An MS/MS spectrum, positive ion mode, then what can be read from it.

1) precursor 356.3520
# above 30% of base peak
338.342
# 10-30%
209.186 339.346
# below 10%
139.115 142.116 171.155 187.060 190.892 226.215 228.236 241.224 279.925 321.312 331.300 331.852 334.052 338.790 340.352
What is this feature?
Composition C22H46NO2+; not identified further. (p = 0.98). RT = 7.4 min.
Fragment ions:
- 226.215 = C14H28NO+ (C8H18O lost)
- 321.312 = C22H41O+ (H2O + NH3 lost)
- 338.342 = C22H44NO+ (H2O lost)

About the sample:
Species: Homo sapiens
Mass spectrometer: maXis
Preparation in this study: Moist swabs (50% ethanol), extracted in ethanol-water (1:1); reverse-phase C18 LC, ESI positive, Bruker maXis Impact MS/MS.
Material: skin swab
Extract: ethanol-water (1:1)
Method: electrospray ionization (positive), C18 reverse phase, maXis Impact
Clinical group: healthy
Title: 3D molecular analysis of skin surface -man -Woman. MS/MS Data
